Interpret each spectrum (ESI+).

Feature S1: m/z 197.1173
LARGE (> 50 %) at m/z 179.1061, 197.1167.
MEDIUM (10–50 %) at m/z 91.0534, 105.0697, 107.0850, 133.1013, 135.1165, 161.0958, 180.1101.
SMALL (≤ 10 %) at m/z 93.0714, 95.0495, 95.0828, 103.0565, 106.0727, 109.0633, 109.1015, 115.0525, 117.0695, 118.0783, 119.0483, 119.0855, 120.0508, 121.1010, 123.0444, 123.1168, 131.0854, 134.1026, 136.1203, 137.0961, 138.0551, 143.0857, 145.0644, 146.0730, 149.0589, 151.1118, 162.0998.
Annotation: The ion is C11H17O3+. Likely class: Benzofurans. (p = 1.00). RT 2.7 min.
Peak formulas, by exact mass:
91.0534 = C7H7+ (C4H10O3 lost)
95.0495 = C6H7O+ (C5H10O2 lost)
105.0697 = C8H9+ (C3H8O3 lost)
107.0850 = C8H11+ (C3H6O3 lost)
117.0695 = C9H9+ (C2H8O3 lost)
119.0855 = C9H11+ (C2H6O3 lost)
123.1168 = C9H15+ (C2H2O3 lost)
131.0854 = C10H11+ (CH6O3 lost)
133.1013 = C10H13+ (CH2O2 + H2O lost)
135.1165 = C10H15+ (CH2O3 lost)
145.0644 = C10H9O+ (CH8O2 lost)
151.1118 = C10H15O+ (CH2O2 lost)
161.0958 = C11H13O+ (2 H2O lost)
179.1061 = C11H15O2+ (H2O lost)
197.1167 = C11H17O3+ precursor

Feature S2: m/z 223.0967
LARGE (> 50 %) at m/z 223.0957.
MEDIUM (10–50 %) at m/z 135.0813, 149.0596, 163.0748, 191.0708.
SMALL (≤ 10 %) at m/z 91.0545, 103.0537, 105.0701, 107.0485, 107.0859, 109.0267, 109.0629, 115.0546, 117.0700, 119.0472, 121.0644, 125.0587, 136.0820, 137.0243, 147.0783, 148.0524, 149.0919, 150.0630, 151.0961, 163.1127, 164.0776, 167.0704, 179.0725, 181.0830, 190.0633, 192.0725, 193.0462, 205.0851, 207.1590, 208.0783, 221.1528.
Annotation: Ion C12H15O4+, likely [M+H]+ of C12H14O4; structure open. (p = 0.73). RT 2.8 min.
Peak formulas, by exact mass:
91.0545 = C7H7+ (C5H8O4 lost)
103.0537 = C8H7+ (C4H8O4 lost)
105.0701 = C8H9+ (C4H6O4 lost)
107.0485 = C7H7O+ (C5H8O3 lost)
107.0859 = C8H11+ (C4H4O4 lost)
115.0546 = C9H7+ (C3H8O4 lost)
117.0700 = C9H9+ (C3H6O4 lost)
121.0644 = C8H9O+ (C4H6O3 lost)
125.0587 = C7H9O2+ (C5H6O2 lost)
135.0813 = C9H11O+ (C3H4O3 lost)
137.0243 = C7H5O3+ (C5H10O lost)
148.0524 = C9H8O2+•
149.0596 = C9H9O2+ (C3H6O2 lost)
163.0748 = C10H11O2+ (C2H4O2 lost)
167.0704 = C9H11O3+ (C3H4O lost)
191.0708 = C11H11O3+ (CH4O lost)
205.0851 = C12H13O3+ (H2O lost)
223.0957 = C12H15O4+ precursor

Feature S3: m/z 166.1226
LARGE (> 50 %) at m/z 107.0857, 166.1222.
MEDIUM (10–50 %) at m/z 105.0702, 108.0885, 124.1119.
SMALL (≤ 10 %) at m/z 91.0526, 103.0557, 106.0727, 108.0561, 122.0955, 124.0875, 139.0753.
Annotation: The ion is C10H16NO+. (p = 0.98). RT 2.9 min.
Peak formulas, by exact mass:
105.0702 = C8H9+ (C2H7NO lost)
107.0857 = C8H11+ (C2H5NO lost)
122.0955 = C8H12N+ (C2H4O lost)
124.1119 = C8H14N+ (C2H2O lost)
166.1222 = C10H16NO+ precursor

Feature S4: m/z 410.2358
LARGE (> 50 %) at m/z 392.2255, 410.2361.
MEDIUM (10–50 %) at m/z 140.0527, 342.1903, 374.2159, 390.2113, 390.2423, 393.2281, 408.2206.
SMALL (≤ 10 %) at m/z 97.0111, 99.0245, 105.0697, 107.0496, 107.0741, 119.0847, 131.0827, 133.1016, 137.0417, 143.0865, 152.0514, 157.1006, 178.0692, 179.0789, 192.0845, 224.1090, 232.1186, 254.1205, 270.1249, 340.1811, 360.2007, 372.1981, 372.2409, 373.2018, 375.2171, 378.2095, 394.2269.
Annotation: Ion C22H36NO4S+, likely [M+H]+ of C22H35NO4S; structure open. (p = 0.91). RT 2.9 min.
Peak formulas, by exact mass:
97.0111 = C5H5S+
105.0697 = C8H9+
107.0496 = C7H7O+
119.0847 = C9H11+
133.1016 = C10H13+
137.0417 = C8H9S+
140.0527 = C7H10NS+
143.0865 = C11H11+
157.1006 = C12H13+
178.0692 = C10H12NS+
192.0845 = C11H14NS+
224.1090 = C12H18NOS+ (C10H18O3 lost)
254.1205 = C13H20NO2S+ (C9H16O2 lost)
342.1903 = C21H28NOS+ (CH8O3 lost)
360.2007 = C21H30NO2S+ (CH6O2 lost)
374.2159 = C22H32NO2S+ (2 H2O lost)
378.2095 = C21H32NO3S+ (CH4O lost)
392.2255 = C22H34NO3S+ (H2O lost)
410.2361 = C22H36NO4S+ precursor

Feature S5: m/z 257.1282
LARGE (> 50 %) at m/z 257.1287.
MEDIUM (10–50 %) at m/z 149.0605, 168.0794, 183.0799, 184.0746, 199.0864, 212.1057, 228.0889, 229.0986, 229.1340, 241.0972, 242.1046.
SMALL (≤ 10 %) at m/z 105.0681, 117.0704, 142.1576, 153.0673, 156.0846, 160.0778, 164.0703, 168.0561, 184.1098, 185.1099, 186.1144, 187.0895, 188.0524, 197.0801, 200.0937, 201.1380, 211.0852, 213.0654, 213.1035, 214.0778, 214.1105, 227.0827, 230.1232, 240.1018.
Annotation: The ion is best explained as C15H17N2O2+. RT 2.9 min.
Peak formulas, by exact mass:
117.0704 = C9H9+ (C6H8N2O2 lost)
149.0605 = C9H9O2+ (C6H8N2 lost)
164.0703 = C9H10NO2+ (C6H7N lost)
168.0561 = C12H8O+•
183.0799 = C13H11O+ (C2H6N2O lost)
184.0746 = C12H10NO+ (C3H7NO lost)
186.1144 = C12H14N2+•
199.0864 = C12H11N2O+ (C3H6O lost)
200.0937 = C12H12N2O+•
201.1380 = C13H17N2+ (C2O2 lost)
211.0852 = C13H11N2O+ (C2H6O lost)
212.1057 = C14H14NO+ (CH3NO lost)
213.0654 = C12H9N2O2+ (C3H8 lost)
213.1035 = C13H13N2O+ (C2H4O lost)
214.1105 = C13H14N2O+•
227.0827 = C13H11N2O2+ (C2H6 lost)
228.0889 = C13H12N2O2+•
229.0986 = C13H13N2O2+ (C2H4 lost)
229.1340 = C14H17N2O+ (CO lost)
240.1018 = C15H14NO2+ (NH3 lost)
241.0972 = C14H13N2O2+ (CH4 lost)
242.1046 = C14H14N2O2+•
257.1287 = C15H17N2O2+ precursor

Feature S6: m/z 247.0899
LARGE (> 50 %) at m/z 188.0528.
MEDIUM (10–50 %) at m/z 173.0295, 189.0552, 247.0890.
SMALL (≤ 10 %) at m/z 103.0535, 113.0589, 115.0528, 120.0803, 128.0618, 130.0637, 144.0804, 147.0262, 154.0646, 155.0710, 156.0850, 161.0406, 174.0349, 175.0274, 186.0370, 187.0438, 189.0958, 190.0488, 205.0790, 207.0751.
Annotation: Ion C13H15N2OS+, likely [M+H]+ of C13H14N2OS; structure open. (p = 0.97). RT 2.9 min.
Peak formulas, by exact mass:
173.0295 = C10H7NS+•
186.0370 = C11H8NS+ (C2H7NO lost)
188.0528 = C11H10NS+ (C2H5NO lost)
205.0790 = C11H13N2S+ (C2H2O lost)
247.0890 = C13H15N2OS+ precursor
Possible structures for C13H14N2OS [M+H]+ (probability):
CC(=O)NC(Cc1ccccc1)c1nccs1 (in silico) (0.18)
other (0.82)

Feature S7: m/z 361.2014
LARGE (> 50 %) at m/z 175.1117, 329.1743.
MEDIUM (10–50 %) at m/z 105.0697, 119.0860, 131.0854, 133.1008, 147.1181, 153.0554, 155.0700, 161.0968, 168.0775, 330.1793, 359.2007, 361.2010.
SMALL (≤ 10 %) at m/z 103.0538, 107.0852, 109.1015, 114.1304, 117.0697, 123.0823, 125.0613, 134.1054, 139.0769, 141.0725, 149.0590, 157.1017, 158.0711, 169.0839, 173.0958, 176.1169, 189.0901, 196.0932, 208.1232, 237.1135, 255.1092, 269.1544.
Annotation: The ion is C21H29O5+. (p = 0.98). RT 3.0 min.
Peak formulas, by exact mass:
103.0538 = C8H7+
105.0697 = C8H9+
107.0852 = C8H11+
109.1015 = C8H13+
117.0697 = C9H9+
119.0860 = C9H11+
131.0854 = C10H11+
133.1008 = C10H13+
149.0590 = C9H9O2+
153.0554 = C8H9O3+
155.0700 = C8H11O3+
157.1017 = C12H13+
161.0968 = C11H13O+
168.0775 = C9H12O3+•
173.0958 = C12H13O+ (C9H16O4 lost)
175.1117 = C12H15O+ (C9H14O4 lost)
189.0901 = C12H13O2+ (C9H16O3 lost)
237.1135 = C13H17O4+ (C8H12O lost)
269.1544 = C18H21O2+ (C3H8O3 lost)
329.1743 = C20H25O4+ (CH4O lost)
361.2010 = C21H29O5+ precursor

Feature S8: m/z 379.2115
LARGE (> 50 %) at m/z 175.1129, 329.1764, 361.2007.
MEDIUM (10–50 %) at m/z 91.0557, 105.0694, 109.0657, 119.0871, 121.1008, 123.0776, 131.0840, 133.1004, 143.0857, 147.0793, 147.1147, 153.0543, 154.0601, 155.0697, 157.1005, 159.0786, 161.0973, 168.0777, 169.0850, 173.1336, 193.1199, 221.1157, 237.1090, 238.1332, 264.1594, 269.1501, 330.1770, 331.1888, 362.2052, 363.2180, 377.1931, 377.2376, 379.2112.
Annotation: The ion is C21H31O6+. (p = 0.99). RT 3.1 min.
Peak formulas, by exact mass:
105.0694 = C8H9+
109.0657 = C7H9O+
121.1008 = C9H13+
133.1004 = C10H13+
143.0857 = C11H11+
147.0793 = C10H11O+
153.0543 = C8H9O3+
155.0697 = C8H11O3+
157.1005 = C12H13+
168.0777 = C9H12O3+•
169.0850 = C9H13O3+
221.1157 = C13H17O3+ (C8H14O3 lost)
329.1764 = C20H25O4+ (CH6O2 lost)
331.1888 = C20H27O4+ (CH4O2 lost)
361.2007 = C21H29O5+ (H2O lost)
379.2112 = C21H31O6+ precursor

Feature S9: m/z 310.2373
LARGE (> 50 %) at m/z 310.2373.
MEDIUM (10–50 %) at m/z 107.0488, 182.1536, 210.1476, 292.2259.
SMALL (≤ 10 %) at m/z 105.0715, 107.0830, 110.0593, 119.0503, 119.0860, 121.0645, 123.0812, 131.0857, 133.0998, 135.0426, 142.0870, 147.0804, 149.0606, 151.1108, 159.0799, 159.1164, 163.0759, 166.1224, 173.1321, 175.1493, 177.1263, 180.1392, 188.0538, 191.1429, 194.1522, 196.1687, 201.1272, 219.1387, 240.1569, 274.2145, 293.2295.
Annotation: Ion C18H32NO3+, likely [M+H]+ of C18H31NO3; structure open. (p = 0.84). RT 3.2 min.
Peak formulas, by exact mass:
107.0488 = C7H7O+
110.0593 = C6H8NO+
119.0860 = C9H11+ (C9H21NO3 lost)
121.0645 = C8H9O+ (C10H23NO2 lost)
123.0812 = C8H11O+ (C10H21NO2 lost)
131.0857 = C10H11+ (C8H21NO3 lost)
142.0870 = C7H12NO2+ (C11H20O lost)
147.0804 = C10H11O+ (C8H21NO2 lost)
149.0606 = C9H9O2+ (C9H23NO lost)
151.1108 = C10H15O+ (C8H17NO2 lost)
159.0799 = C11H11O+ (C7H21NO2 lost)
159.1164 = C12H15+ (C6H17NO3 lost)
163.0759 = C10H11O2+ (C8H21NO lost)
166.1224 = C10H16NO+ (C8H16O2 lost)
177.1263 = C12H17O+ (C6H15NO2 lost)
180.1392 = C11H18NO+ (C7H14O2 lost)
182.1536 = C11H20NO+ (C7H12O2 lost)
191.1429 = C13H19O+ (C5H13NO2 lost)
196.1687 = C12H22NO+ (C6H10O2 lost)
210.1476 = C12H20NO2+ (C6H12O lost)
274.2145 = C18H28NO+ (2 H2O lost)
292.2259 = C18H30NO2+ (H2O lost)
310.2373 = C18H32NO3+ precursor

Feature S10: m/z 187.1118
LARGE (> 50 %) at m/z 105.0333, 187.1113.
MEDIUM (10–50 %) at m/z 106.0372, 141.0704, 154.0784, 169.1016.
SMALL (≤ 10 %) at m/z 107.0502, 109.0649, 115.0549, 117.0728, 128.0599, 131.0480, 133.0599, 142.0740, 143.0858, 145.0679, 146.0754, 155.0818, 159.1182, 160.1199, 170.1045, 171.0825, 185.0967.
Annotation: The ion is C13H15O+. (p = 0.99). RT 3.6 min.
Peak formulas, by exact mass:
105.0333 = C7H5O+ (C6H10 lost)
107.0502 = C7H7O+ (C6H8 lost)
109.0649 = C7H9O+ (C6H6 lost)
115.0549 = C9H7+ (C4H8O lost)
141.0704 = C11H9+ (C2H6O lost)
154.0784 = C12H10+•
169.1016 = C13H13+ (H2O lost)
187.1113 = C13H15O+ precursor
Possible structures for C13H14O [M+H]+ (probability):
1-phenylhept-6-yn-1-one, C#CCCCCC(=O)c1ccccc1 (0.10)
other (0.90)

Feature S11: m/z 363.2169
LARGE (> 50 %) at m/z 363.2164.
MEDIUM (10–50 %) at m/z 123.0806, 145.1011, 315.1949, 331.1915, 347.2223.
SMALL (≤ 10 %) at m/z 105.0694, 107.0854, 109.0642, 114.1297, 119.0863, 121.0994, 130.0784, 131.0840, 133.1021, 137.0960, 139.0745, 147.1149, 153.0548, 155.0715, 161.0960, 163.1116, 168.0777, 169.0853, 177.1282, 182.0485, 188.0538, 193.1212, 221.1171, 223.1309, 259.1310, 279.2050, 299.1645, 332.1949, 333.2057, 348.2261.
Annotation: The ion is C21H31O5+. (p = 1.00). RT 3.6 min.
Peak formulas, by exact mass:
105.0694 = C8H9+
107.0854 = C8H11+
109.0642 = C7H9O+
119.0863 = C9H11+
123.0806 = C8H11O+
133.1021 = C10H13+
137.0960 = C9H13O+
139.0745 = C8H11O2+
145.1011 = C11H13+
153.0548 = C8H9O3+
161.0960 = C11H13O+
163.1116 = C11H15O+
169.0853 = C9H13O3+ (C12H18O2 lost)
177.1282 = C12H17O+ (C9H14O4 lost)
193.1212 = C12H17O2+ (C9H14O3 lost)
221.1171 = C13H17O3+ (C8H14O2 lost)
259.1310 = C16H19O3+ (C5H12O2 lost)
299.1645 = C19H23O3+ (C2H8O2 lost)
315.1949 = C20H27O3+ (CH4O2 lost)
331.1915 = C20H27O4+ (CH4O lost)
333.2057 = C20H29O4+ (CH2O lost)
363.2164 = C21H31O5+ precursor

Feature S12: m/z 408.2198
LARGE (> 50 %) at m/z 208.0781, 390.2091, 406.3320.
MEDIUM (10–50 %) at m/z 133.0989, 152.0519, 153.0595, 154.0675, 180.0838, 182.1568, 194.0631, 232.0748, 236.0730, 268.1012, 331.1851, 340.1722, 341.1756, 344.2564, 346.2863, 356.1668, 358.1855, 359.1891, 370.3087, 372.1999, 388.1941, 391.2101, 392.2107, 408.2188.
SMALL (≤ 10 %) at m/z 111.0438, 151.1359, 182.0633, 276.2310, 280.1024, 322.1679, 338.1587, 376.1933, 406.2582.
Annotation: The ion is C22H34NO4S+. (p = 0.91). RT 3.6 min.
Peak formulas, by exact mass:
111.0438 = C6H7O2+
152.0519 = C8H10NS+
153.0595 = C8H11NS+•
154.0675 = C8H12NS+
180.0838 = C10H14NS+
182.0633 = C9H12NOS+
194.0631 = C10H12NOS+
208.0781 = C11H14NOS+
236.0730 = C12H14NO2S+ (C10H20O2 lost)
268.1012 = C13H18NO3S+ (C9H16O lost)
276.2310 = C18H30NO+ (C4H4O3S lost)
338.1587 = C21H24NOS+ (CH10O3 lost)
340.1722 = C21H26NOS+ (CH8O3 lost)
344.2564 = C22H34NO2+ (O2S lost)
356.1668 = C21H26NO2S+ (CH8O2 lost)
358.1855 = C21H28NO2S+ (CH6O2 lost)
372.1999 = C22H30NO2S+ (2 H2O lost)
376.1933 = C21H30NO3S+ (CH4O lost)
390.2091 = C22H32NO3S+ (H2O lost)
408.2188 = C22H34NO4S+ precursor

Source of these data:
Source: Cyanobacteria
Mass spectrometer: maXis
Study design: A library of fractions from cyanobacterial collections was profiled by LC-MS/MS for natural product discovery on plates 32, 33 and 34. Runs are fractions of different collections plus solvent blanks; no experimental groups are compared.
Data set: Cyanobacteria Plate 32 33 34
